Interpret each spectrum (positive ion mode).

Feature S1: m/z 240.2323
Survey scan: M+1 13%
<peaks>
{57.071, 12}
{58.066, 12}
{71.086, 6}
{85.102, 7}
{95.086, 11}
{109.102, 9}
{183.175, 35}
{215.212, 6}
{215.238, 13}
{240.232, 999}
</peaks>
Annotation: The ion is C15H30NO+. Estimated probability 1.00. Observed at 2.8 min.
Candidates, with the chance of each: Lauric isopropanolamide, CCCCCCCCCCCC(=O)NCC(C)O as [M+H-H2O]+ 0.15 | N-cyclopropyldodecanamide, CCCCCCCCCCCC(=O)NC1CC1 as [M+H]+ 0.04 | N-(3-hydroxypropyl)dodecanamide, CCCCCCCCCCCC(=O)NCCCO as [M+H-H2O]+ 0.04 | none of these 0.77
Assigned peaks: 240.232 = C15H30NO+ precursor | 183.175 = C12H23O+ | 109.102 = C8H13+ | 95.086 = C7H11+ | 85.102 = C6H13+ | 71.086 = C5H11+ | 58.066 = C3H8N+ | 57.071 = C4H9+

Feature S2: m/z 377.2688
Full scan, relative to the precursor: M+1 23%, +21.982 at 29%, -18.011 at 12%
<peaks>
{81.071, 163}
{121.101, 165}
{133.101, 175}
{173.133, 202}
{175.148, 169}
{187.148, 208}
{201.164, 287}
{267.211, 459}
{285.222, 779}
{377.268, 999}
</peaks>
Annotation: The ion is C23H37O4+. Estimated probability 1.00. Observed at 2.8 min.
Assigned peaks: 377.268 = C23H37O4+ precursor | 285.222 = C20H29O+ | 267.211 = C20H27+ | 201.164 = C15H21+ | 187.148 = C14H19+ | 175.148 = C13H19+ | 173.133 = C13H17+ | 133.101 = C10H13+ | 121.101 = C9H13+ | 81.071 = C6H9+

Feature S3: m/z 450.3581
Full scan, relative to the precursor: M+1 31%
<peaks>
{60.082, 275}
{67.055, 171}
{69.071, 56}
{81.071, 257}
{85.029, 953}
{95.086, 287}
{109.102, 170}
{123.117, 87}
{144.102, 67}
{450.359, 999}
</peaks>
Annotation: Lipid: CAR 20:3 (C27H47NO4, [M+H]+). The chain is known only by its carbons and double bonds. Observed at 2.8 min.
Assigned peaks: 450.359 = C27H48NO4+ precursor | 144.102 = C7H14NO2+ | 123.117 = C9H15+ | 109.102 = C8H13+ | 95.086 = C7H11+ | 85.029 = C4H5O2+ | 81.071 = C6H9+ | 69.071 = C5H9+ | 67.055 = C5H7+ | 60.082 = C3H10N+

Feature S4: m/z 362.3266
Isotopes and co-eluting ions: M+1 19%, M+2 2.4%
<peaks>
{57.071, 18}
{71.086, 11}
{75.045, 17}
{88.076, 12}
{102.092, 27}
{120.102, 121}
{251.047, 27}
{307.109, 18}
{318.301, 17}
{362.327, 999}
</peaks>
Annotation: Ion formula probably C20H44NO4+. Estimated probability 0.90. Observed at 2.9 min.
Assigned peaks: 362.327 = C20H44NO4+ precursor | 318.301 = C18H40NO3+ | 120.102 = C5H14NO2+ | 102.092 = C5H12NO+ | 88.076 = C4H10NO+ | 75.045 = C3H7O2+ | 71.086 = C5H11+ | 57.071 = C4H9+

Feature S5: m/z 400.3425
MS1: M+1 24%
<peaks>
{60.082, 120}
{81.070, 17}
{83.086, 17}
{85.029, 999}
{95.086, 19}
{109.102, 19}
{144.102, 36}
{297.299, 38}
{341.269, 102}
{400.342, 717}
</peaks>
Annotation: The ion is C23H46NO4+. Estimated probability 1.00. Observed at 2.9 min.
Assigned peaks: 400.342 = C23H46NO4+ precursor | 341.269 = C20H37O4+ | 85.029 = C4H5O2+ | 60.082 = C3H10N+

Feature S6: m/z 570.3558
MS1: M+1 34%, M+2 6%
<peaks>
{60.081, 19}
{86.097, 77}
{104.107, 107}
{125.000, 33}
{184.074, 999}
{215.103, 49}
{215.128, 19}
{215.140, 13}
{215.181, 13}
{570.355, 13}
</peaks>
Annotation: Fragments are those of a lysophosphatidylcholine. Mass fits LPC 22:5, C30H52NO7P, as [M+H]+. Observed at 2.9 min.
Assigned peaks: 570.355 = C30H53NO7P+ precursor | 184.074 = C5H15NO4P+ | 104.107 = C5H14NO+ | 86.097 = C5H12N+

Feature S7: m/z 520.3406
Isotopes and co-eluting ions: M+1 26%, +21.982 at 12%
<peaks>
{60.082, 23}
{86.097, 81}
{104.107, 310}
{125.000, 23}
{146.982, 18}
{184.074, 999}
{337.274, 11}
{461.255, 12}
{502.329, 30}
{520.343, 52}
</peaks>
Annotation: Fragments are those of a lysophosphatidylcholine. Mass fits LPC 18:2, C26H50NO7P, as [M+H]+. Double-bond position and branching are not determined. Observed at 3.0 min.
Assigned peaks: 520.343 = C26H51NO7P+ precursor | 184.074 = C5H15NO4P+ | 104.107 = C5H14NO+ | 86.097 = C5H12N+

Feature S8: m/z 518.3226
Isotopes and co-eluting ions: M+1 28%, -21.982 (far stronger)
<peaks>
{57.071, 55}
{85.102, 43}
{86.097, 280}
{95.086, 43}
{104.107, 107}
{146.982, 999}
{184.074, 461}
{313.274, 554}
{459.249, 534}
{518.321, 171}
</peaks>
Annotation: Tentative: LPC 16:0 (C24H50NO7P, [M+Na]+). Observed at 3.0 min.
Assigned peaks: 518.321 = C24H50NNaO7P+ precursor | 459.249 = C21H41NaO7P+ | 313.274 = C19H37O3+ | 146.982 = C2H5NaO4P+ | 104.107 = C5H14NO+ | 95.086 = C7H11+ | 86.097 = C5H12N+ | 85.102 = C6H13+ | 57.071 = C4H9+

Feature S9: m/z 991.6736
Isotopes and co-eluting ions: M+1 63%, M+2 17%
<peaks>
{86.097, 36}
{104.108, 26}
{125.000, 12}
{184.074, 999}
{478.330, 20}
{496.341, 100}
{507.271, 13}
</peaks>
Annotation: The ion is C48H101N2O14P2+. Estimated probability 0.99. Observed at 3.0 min.
Assigned peaks: 184.074 = C5H15NO4P+

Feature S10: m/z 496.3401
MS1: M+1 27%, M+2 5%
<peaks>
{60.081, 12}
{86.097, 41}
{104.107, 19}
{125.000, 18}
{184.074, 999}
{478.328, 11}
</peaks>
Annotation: The ion is C24H51NO7P+. Class: Glycerophospholipids. Estimated probability 0.99. Observed at 3.0 min.
Assigned peaks: 184.074 = C5H15NO4P+ | 86.097 = C5H12N+

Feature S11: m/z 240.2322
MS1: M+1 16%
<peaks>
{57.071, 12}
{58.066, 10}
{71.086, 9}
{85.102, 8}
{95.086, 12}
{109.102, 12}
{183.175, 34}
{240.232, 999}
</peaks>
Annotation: The ion is C15H30NO+. Estimated probability 1.00. Observed at 3.0 min.
Assigned peaks: 240.232 = C15H30NO+ precursor | 183.175 = C12H23O+ | 109.102 = C8H13+ | 95.086 = C7H11+ | 85.102 = C6H13+ | 71.086 = C5H11+ | 58.066 = C3H8N+ | 57.071 = C4H9+

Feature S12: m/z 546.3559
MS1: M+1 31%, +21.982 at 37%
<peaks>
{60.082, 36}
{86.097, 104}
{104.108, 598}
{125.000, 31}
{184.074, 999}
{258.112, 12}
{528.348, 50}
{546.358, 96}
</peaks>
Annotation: lysophosphatidylcholine; LPC 20:3; C28H52NO7P; [M+H]+. Double-bond position and branching are not determined. Observed at 3.0 min.
Assigned peaks: 546.358 = C28H53NO7P+ precursor | 528.348 = C28H51NO6P+ | 184.074 = C5H15NO4P+ | 104.108 = C5H14NO+ | 86.097 = C5H12N+

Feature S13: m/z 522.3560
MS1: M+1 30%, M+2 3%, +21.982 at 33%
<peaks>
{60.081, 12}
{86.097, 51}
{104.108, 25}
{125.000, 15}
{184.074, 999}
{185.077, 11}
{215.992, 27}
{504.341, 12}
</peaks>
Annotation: Level 3: LPC 18:1 | C26H52NO7P | [M+H]+. The chain is known only by its carbons and double bonds. Observed at 3.0 min.
Assigned peaks: 184.074 = C5H15NO4P+ | 86.097 = C5H12N+

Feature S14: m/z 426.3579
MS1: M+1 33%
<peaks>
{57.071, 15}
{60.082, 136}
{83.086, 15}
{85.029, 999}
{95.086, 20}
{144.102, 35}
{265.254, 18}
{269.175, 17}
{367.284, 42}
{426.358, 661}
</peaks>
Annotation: The ion is C25H48NO4+. Estimated probability 1.00. Observed at 3.0 min.
Assigned peaks: 426.358 = C25H48NO4+ precursor | 85.029 = C4H5O2+ | 60.082 = C3H10N+

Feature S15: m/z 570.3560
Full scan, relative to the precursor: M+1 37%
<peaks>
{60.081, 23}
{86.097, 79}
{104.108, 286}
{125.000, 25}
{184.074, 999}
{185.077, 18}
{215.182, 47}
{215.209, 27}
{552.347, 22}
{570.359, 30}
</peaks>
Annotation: Level 3: LPC 22:5 | C30H52NO7P | [M+H]+. Observed at 3.1 min.
Assigned peaks: 570.359 = C30H53NO7P+ precursor | 184.074 = C5H15NO4P+ | 104.108 = C5H14NO+ | 86.097 = C5H12N+

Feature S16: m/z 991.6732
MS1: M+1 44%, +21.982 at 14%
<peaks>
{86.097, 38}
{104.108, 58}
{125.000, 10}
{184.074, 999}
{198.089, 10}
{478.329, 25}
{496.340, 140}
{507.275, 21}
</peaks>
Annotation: The ion is C48H101N2O14P2+. Class: Glycerophospholipids. Estimated probability 0.99. Observed at 3.2 min.
Assigned peaks: 184.074 = C5H15NO4P+ | 104.108 = C5H14NO+

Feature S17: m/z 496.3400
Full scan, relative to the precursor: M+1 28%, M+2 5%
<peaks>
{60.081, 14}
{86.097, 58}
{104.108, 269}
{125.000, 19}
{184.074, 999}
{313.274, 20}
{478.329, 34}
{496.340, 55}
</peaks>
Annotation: lysophosphatidylcholine; LPC 16:0; C24H50NO7P; [M+H]+. Observed at 3.2 min.
Assigned peaks: 496.340 = C24H51NO7P+ precursor | 184.074 = C5H15NO4P+ | 104.108 = C5H14NO+ | 86.097 = C5H12N+

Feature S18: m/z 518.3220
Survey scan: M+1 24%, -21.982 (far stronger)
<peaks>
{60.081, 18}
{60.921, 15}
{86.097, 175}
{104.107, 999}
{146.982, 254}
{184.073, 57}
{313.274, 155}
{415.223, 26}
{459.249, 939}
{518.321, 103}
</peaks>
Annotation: LPC 16:0, C24H50NO7P, [M+Na]+ (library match). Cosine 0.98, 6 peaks. Observed at 3.4 min.
Assigned peaks: 518.321 = C24H50NNaO7P+ precursor | 459.249 = C21H41NaO7P+ | 415.223 = C19H37NaO6P+ | 146.982 = C2H5NaO4P+ | 104.107 = C5H14NO+ | 86.097 = C5H12N+

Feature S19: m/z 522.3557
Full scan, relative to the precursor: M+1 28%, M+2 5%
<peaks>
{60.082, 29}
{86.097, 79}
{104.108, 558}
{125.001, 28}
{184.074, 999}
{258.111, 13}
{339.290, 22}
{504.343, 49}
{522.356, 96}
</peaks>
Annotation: lysophosphatidylcholine; LPC 18:1; C26H52NO7P; [M+H]+. Observed at 3.4 min.
Assigned peaks: 522.356 = C26H53NO7P+ precursor | 184.074 = C5H15NO4P+ | 104.108 = C5H14NO+ | 86.097 = C5H12N+

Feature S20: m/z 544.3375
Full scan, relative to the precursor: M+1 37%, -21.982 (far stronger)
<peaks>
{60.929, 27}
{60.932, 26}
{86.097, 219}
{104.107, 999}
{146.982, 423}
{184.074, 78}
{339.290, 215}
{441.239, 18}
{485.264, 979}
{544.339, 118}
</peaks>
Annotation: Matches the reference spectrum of LPC 18:1: C26H52NO7P, ion [M+Na]+. Double-bond position and branching are not determined. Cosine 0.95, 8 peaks. Observed at 3.4 min.
Assigned peaks: 544.339 = C26H52NNaO7P+ precursor | 485.264 = C23H43NaO7P+ | 441.239 = C21H39NaO6P+ | 146.982 = C2H5NaO4P+ | 104.107 = C5H14NO+ | 86.097 = C5H12N+

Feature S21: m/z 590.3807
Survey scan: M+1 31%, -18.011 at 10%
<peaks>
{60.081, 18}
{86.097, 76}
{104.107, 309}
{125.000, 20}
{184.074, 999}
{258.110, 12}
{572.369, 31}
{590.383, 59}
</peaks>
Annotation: Ion C30H57NO8P+, likely [M+H]+ of C30H56NO8P; structure open. Estimated probability 0.98. Observed at 3.5 min.
Candidates for C30H56NO8P [M+H]+, with the chance of each: CCCCCc1oc(CCCCCCCCCCC(=O)OCC(O)COP(=O)([O-])OCC[N+](C)(C)C)c(C)c1C (in silico) 0.13 | CCCCCc1oc(CCCCCCCCCCC(=O)OC(CO)COP(=O)([O-])OCC[N+](C)(C)C)c(C)c1C (in silico) 0.07 | none of these 0.80
Assigned peaks: 590.383 = C30H57NO8P+ precursor | 184.074 = C5H15NO4P+ | 104.107 = C5H14NO+ | 86.097 = C5H12N+

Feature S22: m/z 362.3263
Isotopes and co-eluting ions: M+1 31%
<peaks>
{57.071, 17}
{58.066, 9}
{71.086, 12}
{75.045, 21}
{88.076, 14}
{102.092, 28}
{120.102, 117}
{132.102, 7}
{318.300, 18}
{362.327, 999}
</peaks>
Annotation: Ion C20H44NO4+, likely [M]+ of C20H44NO4; structure open. Class: Organonitrogen compounds. Estimated probability 0.96. Observed at 3.5 min.
Candidates for C20H44NO4 [M]+, with the chance of each: CCCCCCCCCCCCOCC(O)C[N+](C)(CCO)CCO 0.30 | none of these 0.70
Assigned peaks: 362.327 = C20H44NO4+ precursor | 132.102 = C6H14NO2+ | 120.102 = C5H14NO2+ | 102.092 = C5H12NO+ | 88.076 = C4H10NO+ | 75.045 = C3H7O2+ | 71.086 = C5H11+ | 58.066 = C3H8N+ | 57.071 = C4H9+

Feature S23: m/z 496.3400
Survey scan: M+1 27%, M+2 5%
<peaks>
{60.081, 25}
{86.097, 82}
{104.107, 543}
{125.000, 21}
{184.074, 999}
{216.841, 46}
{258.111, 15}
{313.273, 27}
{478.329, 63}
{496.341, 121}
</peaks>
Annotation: Level 3: LPC 16:0 | C24H50NO7P | [M+H]+. Branching and the place of the chain on the backbone are not determined. Observed at 3.6 min.
Assigned peaks: 496.341 = C24H51NO7P+ precursor | 184.074 = C5H15NO4P+ | 104.107 = C5H14NO+ | 86.097 = C5H12N+

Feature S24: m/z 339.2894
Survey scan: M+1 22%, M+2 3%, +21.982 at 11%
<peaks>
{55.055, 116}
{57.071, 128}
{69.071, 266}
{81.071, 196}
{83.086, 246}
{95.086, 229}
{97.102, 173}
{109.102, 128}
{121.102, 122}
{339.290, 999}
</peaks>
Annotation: The ion is C21H39O3+. Estimated probability 1.00. Observed at 3.6 min.
Assigned peaks: 339.290 = C21H39O3+ precursor | 121.102 = C9H13+ | 109.102 = C8H13+ | 97.102 = C7H13+ | 95.086 = C7H11+ | 83.086 = C6H11+ | 81.071 = C6H9+ | 69.071 = C5H9+ | 57.071 = C4H9+ | 55.055 = C4H7+

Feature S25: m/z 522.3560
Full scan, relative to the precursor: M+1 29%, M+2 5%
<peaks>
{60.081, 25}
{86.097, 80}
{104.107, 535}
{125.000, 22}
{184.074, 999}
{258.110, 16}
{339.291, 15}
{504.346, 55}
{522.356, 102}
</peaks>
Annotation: Fragments are those of a lysophosphatidylcholine. Mass fits LPC 18:1, C26H52NO7P, as [M+H]+. Double-bond position and branching are not determined. Observed at 3.6 min.
Assigned peaks: 522.356 = C26H53NO7P+ precursor | 504.346 = C26H51NO6P+ | 184.074 = C5H15NO4P+ | 104.107 = C5H14NO+ | 86.097 = C5H12N+

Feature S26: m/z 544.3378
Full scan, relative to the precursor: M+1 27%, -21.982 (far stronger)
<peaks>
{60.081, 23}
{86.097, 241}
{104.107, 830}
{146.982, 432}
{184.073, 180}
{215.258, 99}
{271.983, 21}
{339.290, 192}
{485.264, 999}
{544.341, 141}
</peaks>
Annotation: [M+Na]+ of LPC 18:1, C26H52NO7P; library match, given at the level the spectrum supports. The chain is known only by its carbons and double bonds. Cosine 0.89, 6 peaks. Observed at 3.6 min.
Assigned peaks: 544.341 = C26H52NNaO7P+ precursor | 485.264 = C23H43NaO7P+ | 339.290 = C21H39O3+ | 146.982 = C2H5NaO4P+ | 104.107 = C5H14NO+ | 86.097 = C5H12N+

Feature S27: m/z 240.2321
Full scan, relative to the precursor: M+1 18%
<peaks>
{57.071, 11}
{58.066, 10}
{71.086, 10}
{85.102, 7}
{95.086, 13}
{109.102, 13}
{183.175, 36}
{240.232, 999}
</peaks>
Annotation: The ion is C15H30NO+. Estimated probability 1.00. Observed at 3.7 min.
Assigned peaks: 240.232 = C15H30NO+ precursor | 183.175 = C12H23O+ | 109.102 = C8H13+ | 95.086 = C7H11+ | 85.102 = C6H13+ | 71.086 = C5H11+ | 58.066 = C3H8N+ | 57.071 = C4H9+

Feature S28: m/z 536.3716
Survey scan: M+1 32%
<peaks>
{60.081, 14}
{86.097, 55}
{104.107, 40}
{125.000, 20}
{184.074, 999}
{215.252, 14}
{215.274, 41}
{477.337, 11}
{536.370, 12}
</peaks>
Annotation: Level 3: LPC 19:1 | C27H54NO7P | [M+H]+. The chain is known only by its carbons and double bonds. Observed at 3.7 min.
Assigned peaks: 536.370 = C27H55NO7P+ precursor | 184.074 = C5H15NO4P+ | 104.107 = C5H14NO+ | 86.097 = C5H12N+

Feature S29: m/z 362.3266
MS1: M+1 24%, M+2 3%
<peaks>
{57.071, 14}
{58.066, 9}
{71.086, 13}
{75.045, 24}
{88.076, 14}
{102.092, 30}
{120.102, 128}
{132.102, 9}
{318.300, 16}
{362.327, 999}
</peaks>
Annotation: The ion is C20H44NO4+. Class: Organonitrogen compounds. Estimated probability 1.00. Observed at 3.7 min.
Assigned peaks: 362.327 = C20H44NO4+ precursor | 318.300 = C18H40NO3+ | 132.102 = C6H14NO2+ | 120.102 = C5H14NO2+ | 102.092 = C5H12NO+ | 88.076 = C4H10NO+ | 75.045 = C3H7O2+ | 71.086 = C5H11+ | 58.066 = C3H8N+ | 57.071 = C4H9+

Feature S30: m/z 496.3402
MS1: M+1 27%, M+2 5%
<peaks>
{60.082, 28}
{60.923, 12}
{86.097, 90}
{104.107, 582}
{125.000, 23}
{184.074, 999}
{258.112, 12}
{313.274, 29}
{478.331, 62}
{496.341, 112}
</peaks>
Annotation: LPC 16:0, C24H50NO7P, [M+H]+; lysophosphatidylcholine by its class-specific fragments. Observed at 3.8 min.
Assigned peaks: 496.341 = C24H51NO7P+ precursor | 478.331 = C24H49NO6P+ | 184.074 = C5H15NO4P+ | 104.107 = C5H14NO+ | 86.097 = C5H12N+

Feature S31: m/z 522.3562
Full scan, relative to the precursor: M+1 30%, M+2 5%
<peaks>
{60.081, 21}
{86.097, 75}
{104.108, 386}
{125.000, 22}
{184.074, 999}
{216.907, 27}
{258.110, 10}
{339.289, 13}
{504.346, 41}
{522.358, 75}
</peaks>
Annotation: LPC 18:1, C26H52NO7P, [M+H]+; lysophosphatidylcholine by its class-specific fragments. Observed at 3.8 min.
Assigned peaks: 522.358 = C26H53NO7P+ precursor | 504.346 = C26H51NO6P+ | 184.074 = C5H15NO4P+ | 104.108 = C5H14NO+ | 86.097 = C5H12N+

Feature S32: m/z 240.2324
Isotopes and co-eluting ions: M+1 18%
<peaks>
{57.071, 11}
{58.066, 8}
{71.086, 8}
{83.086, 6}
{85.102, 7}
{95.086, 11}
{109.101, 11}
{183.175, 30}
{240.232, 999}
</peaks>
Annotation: The ion is C15H30NO+. Estimated probability 1.00. Observed at 3.9 min.
Assigned peaks: 240.232 = C15H30NO+ precursor | 183.175 = C12H23O+ | 109.101 = C8H13+ | 95.086 = C7H11+ | 85.102 = C6H13+ | 83.086 = C6H11+ | 71.086 = C5H11+ | 58.066 = C3H8N+ | 57.071 = C4H9+

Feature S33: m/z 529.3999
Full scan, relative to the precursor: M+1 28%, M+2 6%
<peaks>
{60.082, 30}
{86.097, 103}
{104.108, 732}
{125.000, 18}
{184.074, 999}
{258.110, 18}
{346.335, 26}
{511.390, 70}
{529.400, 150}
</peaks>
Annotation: Level 4: C32H53N2O4+. Observed at 3.9 min.
Assigned peaks: 529.400 = C32H53N2O4+ precursor | 511.390 = C32H51N2O3+ | 184.074 = C9H12O4+• | 104.108 = C5H14NO+ | 86.097 = C5H12N+

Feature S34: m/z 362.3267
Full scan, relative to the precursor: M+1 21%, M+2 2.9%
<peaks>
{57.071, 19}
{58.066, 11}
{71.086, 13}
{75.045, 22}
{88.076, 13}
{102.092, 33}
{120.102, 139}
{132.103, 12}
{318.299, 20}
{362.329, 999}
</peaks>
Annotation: The ion is C20H44NO4+. Estimated probability 1.00. Observed at 3.9 min.
Assigned peaks: 362.329 = C20H44NO4+ precursor | 132.103 = C6H14NO2+ | 120.102 = C5H14NO2+ | 102.092 = C5H12NO+ | 88.076 = C4H10NO+ | 75.045 = C3H7O2+ | 71.086 = C5H11+ | 58.066 = C3H8N+ | 57.071 = C4H9+

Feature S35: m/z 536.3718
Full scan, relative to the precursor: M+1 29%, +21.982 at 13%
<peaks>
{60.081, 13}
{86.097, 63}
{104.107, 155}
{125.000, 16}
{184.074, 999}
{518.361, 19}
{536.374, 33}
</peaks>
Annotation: Lipid: LPC 19:1 (C27H54NO7P, [M+H]+). Double-bond position and branching are not determined. Observed at 3.9 min.
Assigned peaks: 536.374 = C27H55NO7P+ precursor | 184.074 = C5H15NO4P+ | 104.107 = C5H14NO+ | 86.097 = C5H12N+

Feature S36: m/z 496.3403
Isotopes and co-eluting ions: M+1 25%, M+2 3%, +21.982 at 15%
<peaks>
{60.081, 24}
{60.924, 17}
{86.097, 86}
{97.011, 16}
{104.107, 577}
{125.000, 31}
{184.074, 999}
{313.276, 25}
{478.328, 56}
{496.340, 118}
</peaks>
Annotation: Fragments are those of a lysophosphatidylcholine. Mass fits LPC 16:0, C24H50NO7P, as [M+H]+. Observed at 4.0 min.
Assigned peaks: 496.340 = C24H51NO7P+ precursor | 184.074 = C5H15NO4P+ | 104.107 = C5H14NO+ | 86.097 = C5H12N+

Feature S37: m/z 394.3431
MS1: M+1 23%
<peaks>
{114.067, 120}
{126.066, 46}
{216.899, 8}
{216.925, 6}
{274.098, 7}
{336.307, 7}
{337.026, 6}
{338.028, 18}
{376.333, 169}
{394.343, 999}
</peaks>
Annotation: Ion formula probably C23H44N3O2+. Estimated probability 0.73. Observed at 4.0 min.
Assigned peaks: 394.343 = C23H44N3O2+ precursor | 376.333 = C23H42N3O+ | 126.066 = C5H8N3O+ | 114.067 = C4H8N3O+

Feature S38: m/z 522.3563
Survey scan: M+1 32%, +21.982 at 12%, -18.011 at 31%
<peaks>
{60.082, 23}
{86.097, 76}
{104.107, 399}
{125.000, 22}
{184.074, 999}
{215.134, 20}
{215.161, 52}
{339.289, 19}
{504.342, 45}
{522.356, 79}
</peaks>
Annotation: [M+H]+ of LPC 18:1, C26H52NO7P (rule-based lipid annotation). The chain is known only by its carbons and double bonds. Observed at 4.0 min.
Assigned peaks: 522.356 = C26H53NO7P+ precursor | 184.074 = C5H15NO4P+ | 104.107 = C5H14NO+ | 86.097 = C5H12N+

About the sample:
Species: Danio rerio
Acquired on: Thermo Q Exactive HF-X Orbitrap
Method: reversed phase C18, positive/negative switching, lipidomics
Material: muscle
Time: 4 weeks
Genotype: wild type
Sample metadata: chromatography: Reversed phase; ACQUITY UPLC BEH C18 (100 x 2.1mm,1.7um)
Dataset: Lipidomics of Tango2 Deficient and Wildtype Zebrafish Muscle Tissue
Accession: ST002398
